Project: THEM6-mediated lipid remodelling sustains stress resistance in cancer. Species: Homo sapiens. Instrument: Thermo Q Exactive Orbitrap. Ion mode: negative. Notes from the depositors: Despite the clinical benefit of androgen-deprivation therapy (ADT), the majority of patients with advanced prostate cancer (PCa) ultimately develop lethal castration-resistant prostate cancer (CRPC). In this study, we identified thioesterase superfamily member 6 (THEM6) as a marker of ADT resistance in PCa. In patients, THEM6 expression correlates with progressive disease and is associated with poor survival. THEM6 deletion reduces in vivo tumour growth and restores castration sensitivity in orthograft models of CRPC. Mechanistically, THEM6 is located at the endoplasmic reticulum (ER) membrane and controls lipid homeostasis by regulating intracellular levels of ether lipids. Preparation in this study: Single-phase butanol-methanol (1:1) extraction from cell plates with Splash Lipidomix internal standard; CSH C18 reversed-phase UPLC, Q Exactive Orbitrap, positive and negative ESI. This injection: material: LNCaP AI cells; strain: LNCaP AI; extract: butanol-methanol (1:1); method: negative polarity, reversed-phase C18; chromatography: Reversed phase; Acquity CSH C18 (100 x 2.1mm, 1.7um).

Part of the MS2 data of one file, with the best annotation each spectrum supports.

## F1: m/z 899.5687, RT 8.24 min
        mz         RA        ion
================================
   96.9601         28
  152.9961         28 C3H6O5P-
  241.0122         61 C6H10O8P-
  281.2494         73 C18H33O2-
  283.2642         92 C18H35O2-
  309.2810         70 C20H37O2-
  317.2496         61 C21H33O2-
  419.2570         13 C21H40O6P-
  801.5739         51
  899.5724        100 C48H84O13P- (precursor)
What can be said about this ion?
Head-group and chain ions give phosphatidylinositol: PI 18:0_21:4, C48H85O13P, [M-H]-.

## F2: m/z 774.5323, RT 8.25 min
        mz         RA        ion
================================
   78.9588         35     O3P-
  152.9960         73 C3H6O5P-
  267.2332         14 C17H31O2-
  269.2486        100 C17H33O2-
  281.2487         71 C18H33O2-
  283.2645         65 C18H35O2-
  405.2404         36 C20H38O6P-
  419.2560         17 C21H40O6P-
  423.2528         19
  687.4980         54 C38H72O8P- loss of C3H5NO2
Best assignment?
Head-group and chain ions give phosphatidylserine: PS 17:0_18:1, C41H78NO10P, [M-H]-.

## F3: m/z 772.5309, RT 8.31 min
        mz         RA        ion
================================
  140.0117          6 C2H7NO4P-
  196.0392          8
  283.2164          6
  283.2432         43  C21H31-
  327.2333        100 C22H31O2-
  353.8181          5
  444.2893         12 C23H43NO5P-
  462.2978         44 C23H45NO6P-
  610.5991          7
  772.5326          9 C45H75NO7P- (precursor)
What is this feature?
Ion formula C45H75NO7P-; adduct and structure open. Class: Glycerophospholipids. (p = 1.00)

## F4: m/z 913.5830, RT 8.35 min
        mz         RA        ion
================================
   78.9587         16     O3P-
   96.9697         11   H2O4P-
  152.9959         22 C3H6O5P-
  241.0120         60 C6H10O8P-
  283.2645         51 C18H35O2-
  305.2497         26 C20H33O2-
  309.2794         26 C20H37O2-
  331.2643         42 C22H35O2-
  419.2573         11 C21H40O6P-
  913.5861        100 C49H86O13P- (precursor)
Best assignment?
Fragments are those of a phosphatidylinositol. Mass fits PI 40:4, C49H87O13P, as [M-H]-. Only the total of carbons and double bonds is known.

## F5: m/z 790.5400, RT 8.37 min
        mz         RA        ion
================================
  173.8396          4
  241.2178          4 C15H29O2-
  253.2176          8 C16H29O2-
  255.2333         66 C16H31O2-
  267.2329        100 C17H31O2-
  281.2484         22 C18H33O2-
  303.2332         74 C20H31O2-
  307.2650         43 C20H35O2-
  449.8817          5
  730.5410         22
What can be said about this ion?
Ion C45H77NO8P-, likely [M-H]- of C45H78NO8P; structure open. Class: Glycerophospholipids. (p = 0.96)

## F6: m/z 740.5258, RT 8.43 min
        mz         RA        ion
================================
  140.0119          6 C2H7NO4P-
  196.0377          4 C5H11NO5P-
  253.2186          8
  255.2334         19 C16H31O2-
  279.2331        100 C18H31O2-
  280.2374          4
  281.2488         54 C18H33O2-
  305.2491         60 C20H33O2-
  307.2641          6 C20H35O2-
  740.5265         14 C41H75NO8P- (precursor)
What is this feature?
Lipid: PE 36:3 (C41H76NO8P, [M-H]-).

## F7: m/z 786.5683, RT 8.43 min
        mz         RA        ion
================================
   78.9586          6     O3P-
  122.0448          7
  253.2174         40 C16H29O2-
  279.2337        100 C18H31O2-
  281.2497          7 C18H33O2-
  283.2643         13 C18H35O2-
  464.3132          8 C23H47NO6P-
  567.9221          6
  726.5497         14
  772.2676          7
What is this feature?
Ion C43H81NO9P-, likely [M+HCOO]- of C42H80NO7P; structure open. Class: Glycerophospholipids. (p = 0.95)

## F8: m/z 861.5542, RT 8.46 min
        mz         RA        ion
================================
   78.9588         23     O3P-
   96.9694          6   H2O4P-
  152.9961         46 C3H6O5P-
  281.2483         44 C18H33O2-
  283.2647        100 C18H35O2-
  419.2580         26
  437.2671          7 C21H42O7P-
  701.5129         16 C39H74O8P-
  843.5420         13 C45H80O12P- loss of H2O
  861.5511         37 C45H82O13P- (precursor)
What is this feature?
Ion C45H82O13P-, likely [M-H]- of C45H83O13P; structure open. Class: Glycerophospholipids. (p = 1.00)

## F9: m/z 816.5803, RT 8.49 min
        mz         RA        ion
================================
  166.7988          8
  253.2178         14 C16H29O2-
  255.2325         39 C16H31O2-
  267.2328         97 C17H31O2-
  269.2487          8 C17H33O2-
  279.2351         23
  281.2492        100 C18H33O2-
  293.2491         62 C19H33O2-
  295.2638          9 C19H35O2-
  756.5577         38 C42H79NO8P- loss of C2H4O2
Annotation?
PC 35:2, C43H82NO8P, [M+HCOO]-; phosphatidylcholine by its class-specific fragments.

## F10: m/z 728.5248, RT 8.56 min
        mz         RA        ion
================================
   55.8983          2
  177.0164          3
  239.1318          3
  253.2176         11 C16H29O2-
  267.2332        100 C17H31O2-
  281.2489         93 C18H33O2-
  399.3419          4
  728.5253         12 C40H75NO8P- (precursor)
Which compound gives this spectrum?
Ion C40H75NO8P-, likely [M-H]- of C40H76NO8P; structure open. Class: Glycerophospholipids. (p = 1.00)

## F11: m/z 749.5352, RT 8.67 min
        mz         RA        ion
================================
  115.1365          6
  152.9960         13 C3H6O5P-
  233.0137          6
  239.0774          6
  255.2334         99 C16H31O2-
  283.2639        100 C18H35O2-
  303.2336         64 C20H31O2-
  304.2364         41
  367.4444          6
  749.5359         46 C40H78O10P- (precursor)
Annotation?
Head-group and chain ions give phosphatidylglycerol (or its isomer BMP): PG 16:0_18:0, C40H79O10P, [M-H]-.

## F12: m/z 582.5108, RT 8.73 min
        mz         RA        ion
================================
  237.2223         26 C16H29O-
  254.2499          9 C16H32NO-
  255.2337          9 C16H31O2-
  263.2373          9 C18H31O-
  280.2642         43 C18H34NO-
  296.2591         10 C18H34NO2-
  504.4774          3
  506.4941          5 C33H64NO2- loss of C2H4O3
  536.5054        100 C34H66NO3- loss of CH2O2
  537.5146          4
Annotation?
Ion formula C35H68NO5-; adduct and structure open. Class: Sphingolipids. (p = 1.00)

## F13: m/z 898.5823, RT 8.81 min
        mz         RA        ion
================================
   96.0302          4
  102.0762          4
  112.9857        100 C2H2NaO4-
  779.2724          6
  813.1063          5
Which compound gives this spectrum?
Ion formula C46H86NNaO12P-; adduct and structure open. Another ion of the same compound would help confirm this. (p = 0.94)

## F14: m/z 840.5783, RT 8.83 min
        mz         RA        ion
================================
   78.9586         32     O3P-
   96.9698          9   H2O4P-
  152.9959         58 C3H6O5P-
  281.2494         42 C18H33O2-
  305.2481          9 C20H33O2-
  306.2542          7
  335.2959        100 C22H39O2-
  471.2893         24 C25H44O6P-
  489.2989         15 C25H46O7P-
  753.5465         26 C43H78O8P- loss of C3H5NO2
Identity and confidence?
Lipid: PS 18:1_22:2 (C46H84NO10P, [M-H]-). Chain lengths come from the fragments; sn-positions and double-bond positions are open.

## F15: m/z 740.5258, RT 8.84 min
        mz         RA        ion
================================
  255.2329         42 C16H31O2-
  277.2177         22 C18H29O2-
  279.2315          4
  305.2491        100 C20H33O2-
  542.6681          4
  676.0839          4
  740.5214         13 C41H75NO8P- (precursor)
What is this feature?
Ion C41H75NO8P-, likely [M-H]- of C41H76NO8P; structure open. Class: Glycerophospholipids. (p = 0.99)

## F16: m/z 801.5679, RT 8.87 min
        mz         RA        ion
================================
  152.9961          4
  281.2495          8 C18H33O2-
  283.2642         34 C18H35O2-
  307.2643        100 C20H35O2-
  309.2803         15 C20H37O2-
  326.1510          3
  540.6248          4
  801.5710         28 C44H82O10P- (precursor)
Which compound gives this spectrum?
PG 18:0_20:2, C44H83O10P, [M-H]-; phosphatidylglycerol (or its isomer BMP) by its class-specific fragments.

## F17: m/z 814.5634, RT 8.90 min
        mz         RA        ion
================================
   78.9588         27     O3P-
  152.9959         55 C3H6O5P-
  255.2331         28 C16H31O2-
  281.2488         68 C18H33O2-
  283.2645        100 C18H35O2-
  307.2645         32 C20H35O2-
  419.2572         33 C21H40O6P-
  437.2679         14 C21H42O7P-
  716.5259         15 C39H75NO8P- loss of C5H6O2
  727.5309         32
Annotation?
[M-H]- of PS 18:0_20:2, C44H82NO10P (rule-based lipid annotation). Double-bond positions are not determined.

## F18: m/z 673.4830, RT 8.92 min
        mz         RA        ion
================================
   74.8735         10
   78.9588         14     O3P-
  131.8873         11
  152.9959         66 C3H6O5P-
  255.2329        100 C16H31O2-
  281.2508         72
  391.2259         47 C19H36O6P-
  417.2390         11
  419.5150         12
  491.9394         11
Which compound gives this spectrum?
Fragments are those of a phosphatidic acid. Mass fits PA 16:0_18:1, C37H71O8P, as [M-H]-.

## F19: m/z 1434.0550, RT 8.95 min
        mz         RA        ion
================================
  140.0125          3
  248.7337          2
  251.1120          2
  255.2329         32 C16H31O2-
  281.2488        100 C18H33O2-
  282.2529          2
  452.2783          3
  716.5234         41
  926.4208          2
  964.1596          2
Annotation?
Ion formula C78H151N2O16P2-; adduct and structure open. Class: Glycerophospholipids. Another ion of the same compound would help confirm this. (p = 0.92)

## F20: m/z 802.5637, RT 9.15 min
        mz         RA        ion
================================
   78.9588         43     O3P-
  152.9958        100 C3H6O5P-
  281.2485         40 C18H33O2-
  283.2646         96 C18H35O2-
  295.2645         37 C19H35O2-
  297.2797         60 C19H37O2-
  419.2599         13 C28H35O3-
  433.2736         19
  540.7809         10
  715.5274         53 C40H76O8P- loss of C3H5NO2
What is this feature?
phosphatidylserine; PS 37:1; C43H82NO10P; [M-H]-.

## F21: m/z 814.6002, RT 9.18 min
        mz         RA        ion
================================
   78.9586         12     O3P-
  152.9962         19 C3H6O5P-
  253.2178         23 C16H29O2-
  281.2486        100 C18H33O2-
  283.2649         26 C18H35O2-
  305.2494         16 C20H33O2-
  307.2646          4 C20H35O2-
  716.5294         11
  727.5236         11
  754.5742         16 C43H81NO7P- loss of C2H4O2
Best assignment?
Ion C45H85NO9P-, likely [M+HCOO]- of C44H84NO7P; structure open. Class: Glycerophospholipids. (p = 0.94)

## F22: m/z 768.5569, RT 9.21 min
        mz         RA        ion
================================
  140.0121          5 C2H7NO4P-
  196.0381          3
  279.2329         13 C18H31O2-
  281.2487         66 C18H33O2-
  282.2523          2
  307.2645        100 C20H35O2-
  308.2682          4
  309.2812          4
  478.2925          3
  768.5566          9 C43H79NO8P- (precursor)
What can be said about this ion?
Fragments are those of a phosphatidylethanolamine. Mass fits PE 18:1_20:2, C43H80NO8P, as [M-H]-.

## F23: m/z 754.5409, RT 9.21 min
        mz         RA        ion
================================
  269.2489         40 C17H33O2-
  281.2483          8 C18H33O2-
  283.2636         48 C18H35O2-
  291.2331         85 C19H31O2-
  291.2644          7
  305.2485        100 C20H33O2-
  306.2505          8
  501.4355          5
  729.0943          5
  754.5431          5 C42H77NO8P- (precursor)
Best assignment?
Ion C42H77NO8P-, likely [M-H]- of C42H78NO8P; structure open. Class: Glycerophospholipids. (p = 0.96)

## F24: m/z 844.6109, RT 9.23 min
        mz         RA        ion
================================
   78.9588          4     O3P-
   96.9696          9   H2O4P-
  168.0433          3
  267.2327          8 C17H31O2-
  281.2488        100 C18H33O2-
  295.2644         37 C19H35O2-
  305.2494         28 C20H33O2-
  520.3408          3
  724.5297          4
  784.5899         19 C44H83NO8P- loss of C2H4O2
Best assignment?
Head-group and chain ions give phosphatidylcholine: PC 18:1_19:1, C45H86NO8P, [M+HCOO]-. Double-bond positions are not determined.

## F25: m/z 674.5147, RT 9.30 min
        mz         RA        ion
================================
   78.9587          2
  140.0118          2
  227.2022         18 C14H27O2-
  255.2332        100 C16H31O2-
  256.2373          2
  424.7935          2
  436.2839          5 C21H43NO6P-
  442.8065          2
  460.8161          2
  674.5139          9 C37H73NO7P- (precursor)
What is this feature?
Ion formula C37H73NO7P-; adduct and structure open. Class: Glycerophospholipids. (p = 0.95)

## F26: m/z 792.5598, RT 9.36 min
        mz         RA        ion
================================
  196.0388          7 C5H11NO5P-
  281.2491         39 C18H33O2-
  282.2523         26
  283.2646         84 C18H35O2-
  285.2599         17  C21H33-
  329.2489        100 C22H33O2-
  480.3116          8 C23H47NO7P-
  548.4852          4 C38H62NO-
  732.5821          7
  792.5612          8 C45H79NO8P- (precursor)
Identity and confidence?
Lipid: PE 18:0_22:5 (C45H80NO8P, [M-H]-).

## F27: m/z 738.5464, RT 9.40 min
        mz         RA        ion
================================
  138.1035          2
  236.2794          2
  305.2500          8 C20H33O2-
  319.2643        100 C21H35O2-
  320.2692          3
  346.7387          2
  402.0796          2
  436.2837          9 C21H43NO6P-
  476.5294          2
  738.5484         12 C42H77NO7P- (precursor)
What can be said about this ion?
Ion C42H77NO7P-, likely [M-H]- of C42H78NO7P; structure open. Class: Glycerophospholipids. (p = 0.99)

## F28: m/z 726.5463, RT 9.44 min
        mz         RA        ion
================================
   78.9588          1
  140.0119          2
  196.0379          2
  281.2488        100 C18H33O2-
  282.2523          3
  444.2896          3
  462.3000          7 C23H45NO6P-
  726.5468          8 C41H77NO7P- (precursor)
Best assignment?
Ion formula C41H77NO7P-; adduct and structure open. Class: Glycerophospholipids. (p = 1.00)

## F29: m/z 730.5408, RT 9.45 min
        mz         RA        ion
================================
   78.0351          3
  255.2325          5 C16H31O2-
  267.2329         36 C17H31O2-
  269.2484         29 C17H33O2-
  281.2489        100 C18H33O2-
  282.2523          4
  283.2627          5
  284.2539          3
  295.2638          6 C19H35O2-
  730.5482         12 C40H77NO8P- (precursor)
Annotation?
Ion C40H77NO8P-, likely [M-H]- of C40H78NO8P; structure open. Class: Glycerophospholipids. (p = 0.99)

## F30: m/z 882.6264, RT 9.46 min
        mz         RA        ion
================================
   96.9694          4   H2O4P-
  283.2645          5 C18H35O2-
  305.2490        100 C20H33O2-
  309.2815         44 C20H37O2-
  331.2653          5 C22H35O2-
  536.3083          4
  586.2556          4
  649.9066          4
  677.8880          4
  822.6112         26
Identity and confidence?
Ion C49H89NO10P-, likely [M+HCOO]- of C48H88NO8P; structure open. Class: Glycerophospholipids. (p = 0.99)

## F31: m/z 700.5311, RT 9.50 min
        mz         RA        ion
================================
  140.0118          3
  196.0389          1
  253.2171         15 C16H29O2-
  255.2333         12 C16H31O2-
  281.2488        100 C18H33O2-
  282.2520          3
  418.2736          3
  436.2837          8 C21H43NO6P-
  700.5314         10 C39H75NO7P- (precursor)
Which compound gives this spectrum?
Ion formula C39H75NO7P-; adduct and structure open. Class: Glycerophospholipids. (p = 1.00)

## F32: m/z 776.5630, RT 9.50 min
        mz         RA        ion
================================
  142.9610          4
  305.2494          8 C20H33O2-
  329.2487        100 C22H33O2-
  374.4236          4
  446.3038          5 C23H45NO5P-
  464.3146         18 C23H47NO6P-
  776.5630         17 C45H79NO7P- (precursor)
What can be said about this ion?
Ion C45H79NO7P-, likely [M-H]- of C45H80NO7P; structure open. Class: Glycerophospholipids. (p = 0.97)

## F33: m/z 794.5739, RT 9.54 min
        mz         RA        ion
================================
  281.2490         59 C18H33O2-
  283.2641         13 C18H35O2-
  305.2501          4
  307.2653          7 C20H35O2-
  309.2790          4 C20H37O2-
  331.2648         28 C22H35O2-
  333.2806        100 C22H37O2-
  365.1627          3
  478.3010          4
  794.5760          7 C45H81NO8P- (precursor)
Best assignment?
Ion C45H81NO8P-, likely [M-H]- of C45H82NO8P; structure open. Class: Glycerophospholipids. (p = 0.96)

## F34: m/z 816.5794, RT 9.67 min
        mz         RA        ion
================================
   78.9587         35     O3P-
  152.9957         62 C3H6O5P-
  281.2484         34 C18H33O2-
  283.2639         19 C18H35O2-
  309.2806          5 C20H37O2-
  311.2957        100 C20H39O2-
  339.3280         16 C22H43O2-
  447.2889         34
  465.2978          9 C23H46O7P-
  729.5456         37 C41H78O8P- loss of C3H5NO2
What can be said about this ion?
[M-H]- of PS 18:1_20:0, C44H84NO10P (rule-based lipid annotation).

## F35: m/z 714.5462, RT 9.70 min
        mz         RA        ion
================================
  233.9644          3
  269.2478          3
  281.2487        100 C18H33O2-
  282.2527          4
  299.7483          3
  450.2989          4 C22H45NO6P-
  517.6540          3
  641.6389          3
  672.0993          3
  714.5474          6 C40H77NO7P- (precursor)
Which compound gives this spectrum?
Ion C40H77NO7P-, likely [M-H]- of C40H78NO7P; structure open. Class: Glycerophospholipids. (p = 0.98)

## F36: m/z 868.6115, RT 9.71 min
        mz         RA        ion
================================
   78.9584         32     O3P-
  152.9957         69 C3H6O5P-
  281.2488         40 C18H33O2-
  305.2487         76 C20H33O2-
  306.2519         73
  307.2571         37
  363.3270        100 C24H43O2-
  499.3224         39
  770.5729         53 C43H81NO8P- loss of C5H6O2
  781.5773         42 C45H82O8P- loss of C3H5NO2
Which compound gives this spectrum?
phosphatidylserine; PS 18:1_24:2; C48H88NO10P; [M-H]-.

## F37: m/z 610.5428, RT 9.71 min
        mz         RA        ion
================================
  161.9030         13
  275.8954         16
  308.2960         27 C20H38NO-
  564.5374        100 C36H70NO3- loss of CH2O2
  576.2370         18
Which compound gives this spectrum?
Ion formula C37H72NO5-; adduct and structure open. Class: Sphingolipids. (p = 0.99)

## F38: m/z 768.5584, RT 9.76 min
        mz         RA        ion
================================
  135.1332          2
  140.0121          4
  196.0380          3
  283.2644         43 C18H35O2-
  305.2488        100 C20H33O2-
  306.2524          6
  480.3069          3
Best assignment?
Level 3: PE 18:0_20:3 | C43H80NO8P | [M-H]-.
